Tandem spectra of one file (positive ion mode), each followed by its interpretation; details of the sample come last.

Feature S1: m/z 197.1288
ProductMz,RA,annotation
69.0451,4,C3H5N2+
70.0655,100,C4H8N+
84.0446,36,C4H6NO+
84.0809,5,C5H10N+
86.0603,5,C4H8NO+
86.0966,47,C5H12N+
95.0857,5,C7H11+
96.0445,6,C5H6NO+
97.0644,4,C6H9O+
100.0396,8,C4H6NO2+
100.9206,4,
110.0601,6,C6H8NO+
113.0709,10,C5H9N2O+
123.0806,6,C8H11O+
124.0757,14,C7H10NO+
127.0870,39,C6H11N2O+
128.0339,6,
137.0711,9,C7H9N2O+
137.1081,5,C8H13N2+
138.0916,7,C8H12NO+
139.0769,7,
139.0959,5,
141.1026,7,C7H13N2O+
151.0862,5,C8H11N2O+
152.0707,22,C8H10NO2+
152.0912,4,
152.1075,12,C9H14NO+
155.0817,10,C7H11N2O2+
165.1028,8,C9H13N2O+
169.1335,8,C9H17N2O+
179.0824,9,
179.1181,40,C10H15N2O+
180.0660,13,
180.0878,6,
180.1018,21,C10H14NO2+
197.1289,84,C10H17N2O2+ precursor
Annotation: The ion is C10H17N2O2+. Estimated probability 0.99. RT = 86 s

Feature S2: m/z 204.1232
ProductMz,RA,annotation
81.0701,8,C6H9+
109.0650,100,C7H9O+
110.0683,5,
111.0441,7,C6H7O2+
120.0809,21,
123.0805,31,C8H11O+
141.0918,13,C8H13O2+
151.0760,3,
169.0862,77,C9H13O3+
177.1028,3,
Annotation: The ion is C9H18NO4+. Estimated probability 1.00. RT = 89 s

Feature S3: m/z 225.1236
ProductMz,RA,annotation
70.0656,27,C4H8N+
72.0812,45,C4H10N+
72.9258,3,
84.0447,58,C4H6NO+
85.0477,4,
86.0966,100,C5H12N+
87.1000,7,
113.0711,4,
127.0508,9,C5H7N2O2+
127.0869,29,C6H11N2O+
129.0661,11,C5H9N2O2+
141.0662,5,C6H9N2O2+
155.0818,8,C7H11N2O2+
169.1336,10,C9H17N2O+
197.1291,19,C10H17N2O2+
198.1314,6,
208.1444,6,
225.1240,4,C11H17N2O3+ precursor
Annotation: The ion is C11H17N2O3+. Likely class: Carboxylic acids and derivatives. Estimated probability 0.99. RT = 89 s

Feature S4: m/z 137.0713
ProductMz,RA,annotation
81.0449,3,
94.0289,100,C5H4NO+
94.0653,3,
96.0808,4,
137.0713,22,C7H9N2O+ precursor
Annotation: The ion is C7H9N2O+. Estimated probability 0.98. RT = 90 s

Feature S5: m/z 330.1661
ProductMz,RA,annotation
60.0449,38,C2H6NO+
70.0655,7,C4H8N+
84.0446,15,C4H6NO+
86.0603,4,C4H8NO+
86.0966,58,C5H12N+
88.0394,11,C3H6NO2+
106.0501,100,C3H8NO3+
129.0663,9,C5H9N2O2+
141.0664,10,C6H9N2O2+
171.0768,4,
197.1291,67,C10H17N2O2+
198.1329,4,
201.1239,4,
225.1237,7,C11H17N2O3+
Annotation: The ion is C14H24N3O6+. Estimated probability 1.00. RT = 85 s.
Possible structures (probability): Glu-Leu-Ser, CC(C)CC(NC(=O)C(N)CCC(=O)O)C(=O)NC(CO)C(=O)O as [M+H-H2O]+ (0.12) | CC(C)CC(NC(=O)C1CCC(=O)N1)C(=O)NC(CO)C(=O)O as [M+H]+ (in silico) (0.07) | Glu-Ile-Ser, CCC(C)C(NC(=O)C(N)CCC(=O)O)C(=O)NC(CO)C(=O)O as [M+H-H2O]+ (0.04) | other (0.77)

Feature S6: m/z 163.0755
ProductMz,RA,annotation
65.9375,4,
80.0496,6,
84.9598,9,
105.0337,100,C7H5O+
105.0702,7,C8H9+
105.1431,4,
116.0710,6,
121.0647,8,C8H9O+
122.0599,8,
135.0919,7,
136.0762,5,
146.0604,8,
146.0965,6,
147.0442,48,C9H7O2+
163.0750,27,C10H11O2+ precursor
Annotation: C10H11O2+; most likely C10H10O2 as [M+H]+. No structure assigned. Estimated probability 0.92. RT = 89 s.
Possible structures for C10H10O2 [M+H]+ (probability): Benzoylacetone, CC(=O)CC(=O)c1ccccc1 (0.39) | 1-(7-methoxycyclohepta-1,3,4,6-tetraen-1-yl)ethanone, COC1=CC=C=CC=C1C(C)=O (0.20) | 3-methyl-4H-chromen-5-ol, CC1=COc2cccc(O)c2C1 (0.13) | Allyl benzoate, C=CCOC(=O)c1ccccc1 (0.05) | other (0.23)

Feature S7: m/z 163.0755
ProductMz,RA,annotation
105.0337,25,C7H5O+
105.0700,9,C8H9+
119.0493,6,C8H7O+
121.0651,6,C8H9O+
122.0602,4,
137.0718,3,
146.0601,3,
147.0444,100,C9H7O2+
148.0482,4,
163.0750,8,C10H11O2+ precursor
Annotation: The ion is C10H11O2+. Estimated probability 1.00. RT = 86 s

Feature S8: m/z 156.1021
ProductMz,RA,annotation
52.9969,4,
67.0547,12,C5H7+
69.0702,8,C5H9+
70.0655,31,C4H8N+
72.0811,30,C4H10N+
82.0287,6,C4H4NO+
84.0812,10,C5H10N+
86.0603,6,C4H8NO+
86.0966,12,C5H12N+
93.0701,19,C7H9+
95.0856,20,C7H11+
96.0444,6,C5H6NO+
97.0650,31,C6H9O+
99.0443,18,C5H7O2+
109.0654,9,C7H9O+
109.1015,7,
110.0601,9,C6H8NO+
110.0967,44,C7H12N+
111.0806,19,C7H11O+
113.1077,6,
114.0915,7,C6H12NO+
128.1073,51,C7H14NO+
138.0917,71,C8H12NO+
139.0756,12,C8H11O2+
156.1021,100,C8H14NO2+ precursor
Annotation: The ion is C8H14NO2+. Estimated probability 1.00. RT = 88 s

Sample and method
Sample origin: Homo sapiens
MS platform: Q Exactive
Method: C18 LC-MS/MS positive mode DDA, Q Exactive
Treatment: hydrogen peroxide bleaching
Material: tooth crown (enamel and dentin)
Project: phase 3 300 human teeth samples
Keywords: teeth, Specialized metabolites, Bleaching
